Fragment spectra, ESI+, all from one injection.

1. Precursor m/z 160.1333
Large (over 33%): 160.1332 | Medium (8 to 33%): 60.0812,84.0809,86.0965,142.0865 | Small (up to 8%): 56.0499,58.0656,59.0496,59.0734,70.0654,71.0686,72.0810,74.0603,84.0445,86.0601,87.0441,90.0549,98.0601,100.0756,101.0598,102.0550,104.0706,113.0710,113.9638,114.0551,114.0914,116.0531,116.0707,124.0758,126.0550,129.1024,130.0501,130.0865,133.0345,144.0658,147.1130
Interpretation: Fragment formulas: 86.0965 C5H12N+, 84.0809 C5H10N+, 60.0812 C3H10N+. The ion is C8H18NO2+. (p = 1.00). Eluted at 0.4 min.

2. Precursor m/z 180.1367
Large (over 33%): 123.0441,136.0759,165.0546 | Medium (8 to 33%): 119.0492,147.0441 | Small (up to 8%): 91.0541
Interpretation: Unassigned. Eluted at 0.5 min.

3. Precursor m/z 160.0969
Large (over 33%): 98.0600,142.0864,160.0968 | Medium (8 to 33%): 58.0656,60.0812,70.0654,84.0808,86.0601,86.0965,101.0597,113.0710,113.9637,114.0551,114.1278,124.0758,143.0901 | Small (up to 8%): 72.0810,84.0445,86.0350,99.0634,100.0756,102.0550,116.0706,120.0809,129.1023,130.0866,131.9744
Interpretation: Fragments: 142.0864 C7H12NO2+, 98.0600 C5H8NO+, 84.0808 C5H10N+, 70.0654 C4H8N+. Ion C7H14NO3+, likely [M+H]+ of C7H13NO3; structure open. (p = 0.96). Eluted at 0.5 min.
Ranked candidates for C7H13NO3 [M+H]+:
- 0.19 1-(2,3-dihydroxypropyl)pyrrolidin-2-one, O=C1CCCN1CC(O)CO (in silico)
- 0.81 other

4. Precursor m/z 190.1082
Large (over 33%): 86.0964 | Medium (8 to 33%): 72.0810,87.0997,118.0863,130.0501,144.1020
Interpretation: Peaks explained: 144.1020 C7H14NO2+, 130.0501 C5H8NO3+, 118.0863 C5H12NO2+, 86.0964 C5H12N+, 72.0810 C4H10N+. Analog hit: Gly-Ile | CCC(C)C(NC(=O)CN)C(=O)O | [M+H]+ | delta +0.9840 | +O -HN. Ion C8H16NO4+, neutral C8H15NO4. Suggests NH replaced by O (such as amide to acid). The link is tentative. Eluted at 0.5 min.

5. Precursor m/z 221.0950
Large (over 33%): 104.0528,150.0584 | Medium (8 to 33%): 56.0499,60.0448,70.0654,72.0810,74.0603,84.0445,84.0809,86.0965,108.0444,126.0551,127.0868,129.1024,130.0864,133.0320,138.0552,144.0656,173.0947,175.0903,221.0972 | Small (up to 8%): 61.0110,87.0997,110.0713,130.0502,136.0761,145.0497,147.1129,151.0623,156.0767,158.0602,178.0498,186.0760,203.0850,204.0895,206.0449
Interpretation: Fragments: 150.0584 C5H12NO2S+, 133.0320 C5H9O2S+, 104.0528 C4H10NS+, 86.0965 C5H12N+. Ion C8H17N2O3S+, likely [M+H]+ of C8H16N2O3S; structure open. Likely class: Carboxylic acids and derivatives. (p = 1.00). Eluted at 0.5 min.
Ranked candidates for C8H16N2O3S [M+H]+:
- 0.30 Alanyl-methionine, CSCCC(NC(=O)C(C)N)C(=O)O
- 0.70 other

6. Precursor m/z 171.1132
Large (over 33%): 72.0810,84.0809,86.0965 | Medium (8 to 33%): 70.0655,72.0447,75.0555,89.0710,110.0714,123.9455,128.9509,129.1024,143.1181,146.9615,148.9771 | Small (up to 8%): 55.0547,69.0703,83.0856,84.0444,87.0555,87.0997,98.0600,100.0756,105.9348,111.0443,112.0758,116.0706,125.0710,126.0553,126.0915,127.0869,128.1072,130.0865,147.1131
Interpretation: Main product ions: 89.0710 C3H9N2O+, 86.0965 C5H12N+, 84.0809 C5H10N+, 72.0810 C4H10N+. The ion is C8H15N2O2+. (p = 1.00). Eluted at 0.6 min.
Ranked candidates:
- 0.12 Gly-Ile, CCC(C)C(NC(=O)CN)C(=O)O as [M+H-H2O]+
- 0.08 3-(2-methylpropyl)piperazine-2,5-dione, CC(C)CC1NC(=O)CNC1=O as [M+H]+
- 0.04 2-methyl-5-propan-2-yl-2,5-dihydropyrazine-3,6-diol, CC1N=C(O)C(C(C)C)N=C1O as [M+H]+
- 0.04 CCC(C)C1NC(=O)CNC1=O as [M+H]+
- 0.72 other

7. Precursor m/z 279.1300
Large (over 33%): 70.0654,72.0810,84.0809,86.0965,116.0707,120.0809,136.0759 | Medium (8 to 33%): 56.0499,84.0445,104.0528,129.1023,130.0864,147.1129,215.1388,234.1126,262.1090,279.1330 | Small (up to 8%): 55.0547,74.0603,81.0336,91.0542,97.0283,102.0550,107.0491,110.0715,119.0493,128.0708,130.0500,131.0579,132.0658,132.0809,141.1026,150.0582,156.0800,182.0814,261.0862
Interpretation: The ion is C12H20N2NaO4+. Another ion of the same compound would help confirm this. (p = 0.95). Eluted at 0.6 min.

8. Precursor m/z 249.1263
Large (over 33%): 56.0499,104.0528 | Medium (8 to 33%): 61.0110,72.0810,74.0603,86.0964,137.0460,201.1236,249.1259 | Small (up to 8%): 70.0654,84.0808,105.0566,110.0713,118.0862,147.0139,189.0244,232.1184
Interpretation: [M+H]+, C10H20N2O3S, CSCCC(N)C(=O)NC(C(=O)O)C(C)C, met-val [level 2]. Eluted at 0.7 min.

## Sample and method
Organism or sample type: Mus musculus
Instrument: Q Exactive
Sample metadata: time: age 10 weeks; treatment: air (control); method: RPLC positive mode Q Exactive; genotype: Ldlr knockout; health: healthy; material: feces; medium: high-fat diet
Dataset: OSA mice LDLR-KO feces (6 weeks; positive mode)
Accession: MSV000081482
